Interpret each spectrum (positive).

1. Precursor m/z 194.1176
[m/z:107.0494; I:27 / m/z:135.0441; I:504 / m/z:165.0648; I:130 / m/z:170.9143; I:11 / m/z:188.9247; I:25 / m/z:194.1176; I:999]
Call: Composition C11H16NO2+; not identified further. Confidence 0.99. It comes off at 0.8 min.
Assigned peaks: m/z 107.0494 C7H7O+ (C4H9NO lost); m/z 135.0441 C8H7O2+ (C3H9N lost); m/z 194.1176 C11H16NO2+ (precursor)

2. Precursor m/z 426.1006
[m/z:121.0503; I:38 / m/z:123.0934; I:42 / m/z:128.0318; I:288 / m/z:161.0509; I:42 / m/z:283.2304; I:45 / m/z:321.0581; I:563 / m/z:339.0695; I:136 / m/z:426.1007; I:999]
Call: Ion C16H21NNaO11+, likely [M+Na]+ of C16H21NO11; structure open. Confidence 0.98. It comes off at 0.9 min.
Ranked candidates for C16H21NO11 [M+Na]+: O=C(NC(CO)C(=O)O)c1cc(C2OC(CO)C(O)C(O)C2O)cc(O)c1O, p=0.27; O=C(NC(CO)C(=O)O)c1cc(OC2OC(CO)C(O)C(O)C2O)ccc1O (in silico), p=0.09; not listed, p=0.64
Assigned peaks: m/z 121.0503 C4H9O4+; m/z 128.0318 C3H7NNaO3+; m/z 321.0581 C13H14NaO8+ (C3H7NO3 lost); m/z 339.0695 C13H16NaO9+ (C3H5NO2 lost); m/z 426.1007 C16H21NNaO11+ (precursor)

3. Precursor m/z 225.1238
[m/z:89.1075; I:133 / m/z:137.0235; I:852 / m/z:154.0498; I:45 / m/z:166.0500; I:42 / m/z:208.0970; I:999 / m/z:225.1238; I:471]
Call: Ion C11H17N2O3+, likely [M+H]+ of C11H16N2O3; structure open. Confidence 1.00. It comes off at 1.3 min.
Ranked candidates for C11H16N2O3 [M+H]+: N-(4-aminobutyl)-2,5-dihydroxybenzamide, NCCCCNC(=O)c1cc(O)ccc1O, p=0.25; N-(4-aminobutyl)-2,4-dihydroxybenzamide, NCCCCNC(=O)c1ccc(O)cc1O (in silico), p=0.05; Aminochelin, NCCCCNC(=O)c1cccc(O)c1O, p=0.04; not listed, p=0.66
Assigned peaks: m/z 89.1075 C4H13N2+ (C7H4O3 lost); m/z 137.0235 C7H5O3+ (C4H12N2 lost); m/z 154.0498 C7H8NO3+ (C4H9N lost); m/z 166.0500 C8H8NO3+ (C3H9N lost); m/z 208.0970 C11H14NO3+ (NH3 lost); m/z 225.1238 C11H17N2O3+ (precursor)

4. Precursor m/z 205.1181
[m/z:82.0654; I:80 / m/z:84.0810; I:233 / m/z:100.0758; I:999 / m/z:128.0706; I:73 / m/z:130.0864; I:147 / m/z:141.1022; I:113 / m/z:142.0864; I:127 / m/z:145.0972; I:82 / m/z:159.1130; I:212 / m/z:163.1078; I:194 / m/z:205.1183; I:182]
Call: Ion C8H17N2O4+, likely [M+H]+ of C8H16N2O4; structure open. Class: Carboxylic acids and derivatives. Confidence 1.00. It comes off at 0.6 min.
Ranked candidates for C8H16N2O4 [M+H]+: N(6)-acetyl-N(6)-hydroxy-lysine, CC(=O)N(O)CCCCC(N)C(=O)O, p=0.34; not listed, p=0.66
Assigned peaks: m/z 82.0654 C5H8N+ (C3H9NO4 lost); m/z 84.0810 C5H10N+ (C3H7NO4 lost); m/z 100.0758 C5H10NO+ (C3H7NO3 lost); m/z 128.0706 C6H10NO2+ (C2H7NO2 lost); m/z 130.0864 C6H12NO2+ (C2H5NO2 lost); m/z 141.1022 C7H13N2O+ (CH2O2 + H2O lost); m/z 142.0864 C7H12NO2+ (CH5NO2 lost); m/z 145.0972 C6H13N2O2+ (C2H4O2 lost); m/z 159.1130 C7H15N2O2+ (CH2O2 lost); m/z 163.1078 C6H15N2O3+ (C2H2O lost); m/z 205.1183 C8H17N2O4+ (precursor)

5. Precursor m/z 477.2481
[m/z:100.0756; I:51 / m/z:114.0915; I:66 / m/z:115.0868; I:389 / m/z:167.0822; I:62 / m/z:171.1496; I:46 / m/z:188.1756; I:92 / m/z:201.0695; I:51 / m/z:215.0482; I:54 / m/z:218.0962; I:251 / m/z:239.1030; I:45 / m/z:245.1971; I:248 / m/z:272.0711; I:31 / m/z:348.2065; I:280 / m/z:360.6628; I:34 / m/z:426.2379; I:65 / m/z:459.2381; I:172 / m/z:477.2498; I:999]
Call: Ion C19H37N6O6S+, likely [M+H]+ of C19H36N6O6S; structure open. Confidence 0.99. It comes off at 0.5 min.
Ranked candidates for C19H36N6O6S [M+H]+: CC(=O)NCCCCNCCCNC(=O)CNC(=O)C(CS)NC(=O)CCC(N)C(=O)O (in silico), p=0.13; not listed, p=0.87
Assigned peaks: m/z 100.0756 C5H10NO+; m/z 114.0915 C6H12NO+; m/z 115.0868 C5H11N2O+; m/z 167.0822 C8H11N2O2+; m/z 171.1496 C9H19N2O+; m/z 188.1756 C9H22N3O+; m/z 215.0482 C8H11N2O3S+; m/z 245.1971 C11H25N4O2+; m/z 348.2065 C14H30N5O3S+ (C5H7NO3 lost); m/z 459.2381 C19H35N6O5S+ (H2O lost); m/z 477.2498 C19H37N6O6S+ (precursor)

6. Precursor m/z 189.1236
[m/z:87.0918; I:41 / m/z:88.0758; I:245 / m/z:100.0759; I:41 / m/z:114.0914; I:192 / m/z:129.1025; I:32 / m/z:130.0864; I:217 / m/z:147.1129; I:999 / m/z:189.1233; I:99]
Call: Ion C8H17N2O3+, likely [M+H]+ of C8H16N2O3; structure open. Class: Carboxylic acids and derivatives. Confidence 0.97. It comes off at 1.2 min.
Ranked candidates for C8H16N2O3 [M+H]+: CC(=O)NCCCCN(O)C(C)=O (in silico), p=0.12; not listed, p=0.88
Assigned peaks: m/z 87.0918 C4H11N2+ (C4H6O3 lost); m/z 88.0758 C4H10NO+ (C4H7NO2 lost); m/z 100.0759 C5H10NO+ (C3H7NO2 lost); m/z 114.0914 C6H12NO+ (C2H5NO2 lost); m/z 130.0864 C6H12NO2+ (C2H5NO lost); m/z 147.1129 C6H15N2O2+ (C2H2O lost); m/z 189.1233 C8H17N2O3+ (precursor)

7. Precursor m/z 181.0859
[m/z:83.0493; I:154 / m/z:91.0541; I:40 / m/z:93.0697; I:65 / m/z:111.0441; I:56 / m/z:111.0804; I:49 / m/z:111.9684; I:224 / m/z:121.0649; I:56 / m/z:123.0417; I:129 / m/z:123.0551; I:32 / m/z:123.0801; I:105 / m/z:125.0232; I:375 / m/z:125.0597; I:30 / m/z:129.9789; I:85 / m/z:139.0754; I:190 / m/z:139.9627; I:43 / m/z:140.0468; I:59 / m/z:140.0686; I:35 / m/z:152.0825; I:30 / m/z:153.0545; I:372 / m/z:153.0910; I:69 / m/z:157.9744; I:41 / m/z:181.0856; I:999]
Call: Composition C10H13O3+; not identified further. Confidence 0.98. It comes off at 1.7 min.
Assigned peaks: m/z 83.0493 C5H7O+ (C5H6O2 lost); m/z 91.0541 C7H7+ (C3H6O3 lost); m/z 93.0697 C7H9+ (C3H4O3 lost); m/z 111.0441 C6H7O2+ (C4H6O lost); m/z 111.0804 C7H11O+ (C3H2O2 lost); m/z 121.0649 C8H9O+ (C2H4O2 lost); m/z 123.0801 C8H11O+ (C2H2O2 lost); m/z 125.0232 C6H5O3+ (C4H8 lost); m/z 125.0597 C7H9O2+ (C3H4O lost); m/z 139.0754 C8H11O2+ (C2H2O lost); m/z 140.0468 C7H8O3+•; m/z 153.0545 C8H9O3+ (C2H4 lost); m/z 153.0910 C9H13O2+ (CO lost); m/z 181.0856 C10H13O3+ (precursor)

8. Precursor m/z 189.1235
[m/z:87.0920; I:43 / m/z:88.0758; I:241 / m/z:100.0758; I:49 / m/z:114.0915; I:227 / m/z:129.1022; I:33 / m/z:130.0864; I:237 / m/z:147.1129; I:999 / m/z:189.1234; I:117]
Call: Ion C8H17N2O3+, likely [M+H]+ of C8H16N2O3; structure open. Confidence 0.97. It comes off at 1.2 min.
Ranked candidates for C8H16N2O3 [M+H]+: CC(=O)NCCCCN(O)C(C)=O (in silico), p=0.12; not listed, p=0.88
Assigned peaks: m/z 87.0920 C4H11N2+ (C4H6O3 lost); m/z 88.0758 C4H10NO+ (C4H7NO2 lost); m/z 100.0758 C5H10NO+ (C3H7NO2 lost); m/z 114.0915 C6H12NO+ (C2H5NO2 lost); m/z 130.0864 C6H12NO2+ (C2H5NO lost); m/z 147.1129 C6H15N2O2+ (C2H2O lost); m/z 189.1234 C8H17N2O3+ (precursor)

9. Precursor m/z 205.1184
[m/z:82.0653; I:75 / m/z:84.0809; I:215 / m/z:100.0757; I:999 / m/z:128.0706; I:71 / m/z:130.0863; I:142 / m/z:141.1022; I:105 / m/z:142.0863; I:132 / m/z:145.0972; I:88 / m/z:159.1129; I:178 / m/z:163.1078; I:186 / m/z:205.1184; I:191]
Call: Composition C8H17N2O4+; not identified further. Confidence 1.00. It comes off at 0.5 min.
Assigned peaks: m/z 82.0653 C5H8N+ (C3H9NO4 lost); m/z 84.0809 C5H10N+ (C3H7NO4 lost); m/z 100.0757 C5H10NO+ (C3H7NO3 lost); m/z 128.0706 C6H10NO2+ (C2H7NO2 lost); m/z 130.0863 C6H12NO2+ (C2H5NO2 lost); m/z 141.1022 C7H13N2O+ (CH2O2 + H2O lost); m/z 142.0863 C7H12NO2+ (CH5NO2 lost); m/z 145.0972 C6H13N2O2+ (C2H4O2 lost); m/z 159.1129 C7H15N2O2+ (CH2O2 lost); m/z 163.1078 C6H15N2O3+ (C2H2O lost); m/z 205.1184 C8H17N2O4+ (precursor)

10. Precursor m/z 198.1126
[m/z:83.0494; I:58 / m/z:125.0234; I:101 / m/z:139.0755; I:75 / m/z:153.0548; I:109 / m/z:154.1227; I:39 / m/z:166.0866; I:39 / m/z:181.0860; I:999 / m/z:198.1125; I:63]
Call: Composition C10H16NO3+; not identified further. Confidence 1.00. It comes off at 1.3 min.
Assigned peaks: m/z 83.0494 C5H7O+ (C5H9NO2 lost); m/z 125.0234 C6H5O3+ (C4H11N lost); m/z 139.0755 C8H11O2+ (C2H5NO lost); m/z 153.0548 C8H9O3+ (C2H7N lost); m/z 181.0860 C10H13O3+ (NH3 lost); m/z 198.1125 C10H16NO3+ (precursor)

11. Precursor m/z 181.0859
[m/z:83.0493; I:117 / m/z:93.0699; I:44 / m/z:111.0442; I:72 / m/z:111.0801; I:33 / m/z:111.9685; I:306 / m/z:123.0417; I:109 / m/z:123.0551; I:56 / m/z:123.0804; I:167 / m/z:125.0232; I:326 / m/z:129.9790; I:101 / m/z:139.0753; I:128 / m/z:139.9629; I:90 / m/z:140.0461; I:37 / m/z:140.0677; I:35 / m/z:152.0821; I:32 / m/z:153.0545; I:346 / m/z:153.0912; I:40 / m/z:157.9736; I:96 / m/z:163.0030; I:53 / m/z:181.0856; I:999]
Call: Composition C10H13O3+; not identified further. Confidence 0.98. It comes off at 1.3 min.
Assigned peaks: m/z 83.0493 C5H7O+ (C5H6O2 lost); m/z 93.0699 C7H9+ (C3H4O3 lost); m/z 111.0442 C6H7O2+ (C4H6O lost); m/z 111.0801 C7H11O+ (C3H2O2 lost); m/z 123.0804 C8H11O+ (C2H2O2 lost); m/z 125.0232 C6H5O3+ (C4H8 lost); m/z 139.0753 C8H11O2+ (C2H2O lost); m/z 140.0461 C7H8O3+•; m/z 153.0545 C8H9O3+ (C2H4 lost); m/z 153.0912 C9H13O2+ (CO lost); m/z 181.0856 C10H13O3+ (precursor)

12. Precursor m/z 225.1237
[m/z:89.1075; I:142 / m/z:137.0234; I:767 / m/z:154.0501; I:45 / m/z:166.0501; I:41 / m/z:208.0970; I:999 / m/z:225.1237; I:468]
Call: Ion C11H17N2O3+, likely [M+H]+ of C11H16N2O3; structure open. Class: Benzene and substituted derivatives. Confidence 1.00. It comes off at 1.4 min.
Ranked candidates for C11H16N2O3 [M+H]+: N-(4-aminobutyl)-2,5-dihydroxybenzamide, NCCCCNC(=O)c1cc(O)ccc1O, p=0.25; N-(4-aminobutyl)-2,4-dihydroxybenzamide, NCCCCNC(=O)c1ccc(O)cc1O (in silico), p=0.05; Aminochelin, NCCCCNC(=O)c1cccc(O)c1O, p=0.04; not listed, p=0.66
Assigned peaks: m/z 89.1075 C4H13N2+ (C7H4O3 lost); m/z 137.0234 C7H5O3+ (C4H12N2 lost); m/z 154.0501 C7H8NO3+ (C4H9N lost); m/z 166.0501 C8H8NO3+ (C3H9N lost); m/z 208.0970 C11H14NO3+ (NH3 lost); m/z 225.1237 C11H17N2O3+ (precursor)

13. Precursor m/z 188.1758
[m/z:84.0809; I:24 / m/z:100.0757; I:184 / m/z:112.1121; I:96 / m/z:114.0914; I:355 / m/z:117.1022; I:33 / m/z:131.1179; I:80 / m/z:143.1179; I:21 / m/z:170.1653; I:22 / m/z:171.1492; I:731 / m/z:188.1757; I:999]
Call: C9H21N3O, seen as [M+H]+. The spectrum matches N8-Acetylspermidine, CC(O)=NCCCCNCCCN (MSI level 2). A positional isomer or stereoisomer could give the same spectrum. It comes off at 0.3 min.
Assigned peaks: m/z 100.0757 C5H10NO+ from *CCCN=C(C)O; m/z 112.1121 C7H14N+ (C2H8N2O lost); m/z 114.0914 C6H12NO+ from *CCCCN=C(C)O; m/z 117.1022 C5H13N2O+ (C4H9N lost); m/z 131.1179 C6H15N2O+ from *NCCCCN=C(C)O; m/z 143.1179 C7H15N2O+ (C2H7N lost); m/z 170.1653 C9H20N3+ (H2O lost); m/z 171.1492 C9H19N2O+ (NH3 lost); m/z 188.1757 C9H22N3O+ (precursor)

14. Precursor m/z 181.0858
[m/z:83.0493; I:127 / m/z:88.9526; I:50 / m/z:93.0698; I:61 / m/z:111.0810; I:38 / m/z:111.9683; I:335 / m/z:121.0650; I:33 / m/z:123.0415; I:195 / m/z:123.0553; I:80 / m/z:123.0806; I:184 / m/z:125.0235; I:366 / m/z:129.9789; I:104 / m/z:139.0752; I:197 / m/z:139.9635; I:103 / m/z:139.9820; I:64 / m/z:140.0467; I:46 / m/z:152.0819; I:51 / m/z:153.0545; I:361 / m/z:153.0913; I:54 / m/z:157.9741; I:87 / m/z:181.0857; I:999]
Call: Composition C10H13O3+; not identified further. Confidence 0.98. It comes off at 1.5 min.
Assigned peaks: m/z 83.0493 C5H7O+ (C5H6O2 lost); m/z 93.0698 C7H9+ (C3H4O3 lost); m/z 111.0810 C7H11O+ (C3H2O2 lost); m/z 121.0650 C8H9O+ (C2H4O2 lost); m/z 123.0806 C8H11O+ (C2H2O2 lost); m/z 125.0235 C6H5O3+ (C4H8 lost); m/z 139.0752 C8H11O2+ (C2H2O lost); m/z 140.0467 C7H8O3+•; m/z 153.0545 C8H9O3+ (C2H4 lost); m/z 153.0913 C9H13O2+ (CO lost); m/z 181.0857 C10H13O3+ (precursor)

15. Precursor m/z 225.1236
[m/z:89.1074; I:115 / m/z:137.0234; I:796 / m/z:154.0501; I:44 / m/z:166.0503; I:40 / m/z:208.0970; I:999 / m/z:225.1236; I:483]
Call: Ion C11H17N2O3+, likely [M+H]+ of C11H16N2O3; structure open. Confidence 1.00. It comes off at 1.6 min.
Ranked candidates for C11H16N2O3 [M+H]+: N-(4-aminobutyl)-2,5-dihydroxybenzamide, NCCCCNC(=O)c1cc(O)ccc1O, p=0.25; N-(4-aminobutyl)-2,4-dihydroxybenzamide, NCCCCNC(=O)c1ccc(O)cc1O (in silico), p=0.05; Aminochelin, NCCCCNC(=O)c1cccc(O)c1O, p=0.04; not listed, p=0.66
Assigned peaks: m/z 89.1074 C4H13N2+ (C7H4O3 lost); m/z 137.0234 C7H5O3+ (C4H12N2 lost); m/z 154.0501 C7H8NO3+ (C4H9N lost); m/z 208.0970 C11H14NO3+ (NH3 lost); m/z 225.1236 C11H17N2O3+ (precursor)

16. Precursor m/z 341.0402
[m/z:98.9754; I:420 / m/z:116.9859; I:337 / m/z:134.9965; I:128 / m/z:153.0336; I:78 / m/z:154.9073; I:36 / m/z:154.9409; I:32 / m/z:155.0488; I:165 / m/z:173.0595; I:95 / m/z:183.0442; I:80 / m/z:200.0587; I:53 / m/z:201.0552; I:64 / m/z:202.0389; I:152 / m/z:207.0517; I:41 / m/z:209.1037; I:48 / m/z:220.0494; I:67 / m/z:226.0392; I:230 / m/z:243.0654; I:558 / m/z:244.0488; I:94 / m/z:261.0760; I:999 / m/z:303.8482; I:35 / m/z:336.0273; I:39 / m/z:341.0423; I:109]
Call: Unassigned. It comes off at 0.4 min.

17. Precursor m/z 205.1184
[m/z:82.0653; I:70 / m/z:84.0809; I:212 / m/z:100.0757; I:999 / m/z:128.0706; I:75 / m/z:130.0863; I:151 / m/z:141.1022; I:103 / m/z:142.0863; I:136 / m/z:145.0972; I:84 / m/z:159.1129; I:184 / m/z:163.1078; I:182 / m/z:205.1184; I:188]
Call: Composition C8H17N2O4+; not identified further. Confidence 1.00. It comes off at 0.4 min.
Assigned peaks: m/z 82.0653 C5H8N+ (C3H9NO4 lost); m/z 84.0809 C5H10N+ (C3H7NO4 lost); m/z 100.0757 C5H10NO+ (C3H7NO3 lost); m/z 128.0706 C6H10NO2+ (C2H7NO2 lost); m/z 130.0863 C6H12NO2+ (C2H5NO2 lost); m/z 141.1022 C7H13N2O+ (CH2O2 + H2O lost); m/z 142.0863 C7H12NO2+ (CH5NO2 lost); m/z 145.0972 C6H13N2O2+ (C2H4O2 lost); m/z 159.1129 C7H15N2O2+ (CH2O2 lost); m/z 163.1078 C6H15N2O3+ (C2H2O lost); m/z 205.1184 C8H17N2O4+ (precursor)

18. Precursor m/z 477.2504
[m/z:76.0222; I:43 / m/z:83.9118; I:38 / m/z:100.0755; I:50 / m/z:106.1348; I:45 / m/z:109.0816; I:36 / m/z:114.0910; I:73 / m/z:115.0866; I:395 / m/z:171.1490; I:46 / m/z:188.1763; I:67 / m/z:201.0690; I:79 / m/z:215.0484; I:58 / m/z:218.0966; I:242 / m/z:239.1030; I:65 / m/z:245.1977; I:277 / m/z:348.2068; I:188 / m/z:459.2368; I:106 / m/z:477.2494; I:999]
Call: Ion C19H37N6O6S+, likely [M+H]+ of C19H36N6O6S; structure open. Class: Carboxylic acids and derivatives. Confidence 0.99. It comes off at 0.5 min.
Ranked candidates for C19H36N6O6S [M+H]+: CC(=O)NCCCCNCCCNC(=O)CNC(=O)C(CS)NC(=O)CCC(N)C(=O)O (in silico), p=0.13; not listed, p=0.87
Assigned peaks: m/z 76.0222 C2H6NS+; m/z 100.0755 C5H10NO+; m/z 114.0910 C6H12NO+; m/z 115.0866 C5H11N2O+; m/z 171.1490 C9H19N2O+; m/z 188.1763 C9H22N3O+; m/z 239.1030 C11H15N2O4+; m/z 245.1977 C11H25N4O2+; m/z 348.2068 C14H30N5O3S+ (C5H7NO3 lost); m/z 459.2368 C19H35N6O5S+ (H2O lost); m/z 477.2494 C19H37N6O6S+ (precursor)

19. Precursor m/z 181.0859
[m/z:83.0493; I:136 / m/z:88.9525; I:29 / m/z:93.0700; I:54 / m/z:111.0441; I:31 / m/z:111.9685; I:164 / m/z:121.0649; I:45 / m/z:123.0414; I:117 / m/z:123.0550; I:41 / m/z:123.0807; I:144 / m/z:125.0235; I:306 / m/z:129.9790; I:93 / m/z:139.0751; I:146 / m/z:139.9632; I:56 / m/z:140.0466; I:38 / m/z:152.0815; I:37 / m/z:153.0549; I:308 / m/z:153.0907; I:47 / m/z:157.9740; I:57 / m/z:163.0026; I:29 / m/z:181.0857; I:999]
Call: Composition C10H13O3+; not identified further. Confidence 0.98. It comes off at 1.6 min.
Assigned peaks: m/z 83.0493 C5H7O+ (C5H6O2 lost); m/z 93.0700 C7H9+ (C3H4O3 lost); m/z 111.0441 C6H7O2+ (C4H6O lost); m/z 121.0649 C8H9O+ (C2H4O2 lost); m/z 123.0807 C8H11O+ (C2H2O2 lost); m/z 125.0235 C6H5O3+ (C4H8 lost); m/z 139.0751 C8H11O2+ (C2H2O lost); m/z 140.0466 C7H8O3+•; m/z 153.0549 C8H9O3+ (C2H4 lost); m/z 153.0907 C9H13O2+ (CO lost); m/z 181.0857 C10H13O3+ (precursor)

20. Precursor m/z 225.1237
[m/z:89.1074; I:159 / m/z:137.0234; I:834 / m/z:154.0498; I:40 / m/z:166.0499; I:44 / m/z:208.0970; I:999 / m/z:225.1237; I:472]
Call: Ion C11H17N2O3+, likely [M+H]+ of C11H16N2O3; structure open. Confidence 1.00. It comes off at 1.5 min.
Ranked candidates for C11H16N2O3 [M+H]+: N-(4-aminobutyl)-2,5-dihydroxybenzamide, NCCCCNC(=O)c1cc(O)ccc1O, p=0.25; N-(4-aminobutyl)-2,4-dihydroxybenzamide, NCCCCNC(=O)c1ccc(O)cc1O (in silico), p=0.05; Aminochelin, NCCCCNC(=O)c1cccc(O)c1O, p=0.04; not listed, p=0.66
Assigned peaks: m/z 89.1074 C4H13N2+ (C7H4O3 lost); m/z 137.0234 C7H5O3+ (C4H12N2 lost); m/z 166.0499 C8H8NO3+ (C3H9N lost); m/z 208.0970 C11H14NO3+ (NH3 lost); m/z 225.1237 C11H17N2O3+ (precursor)

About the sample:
Source: Escherichia coli
Acquired on: Q Exactive
Preparation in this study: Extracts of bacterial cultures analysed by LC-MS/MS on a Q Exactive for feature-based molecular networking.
Sample: strain: Nissle
Study: LC-MS viewer Example Data E. coli Nissel
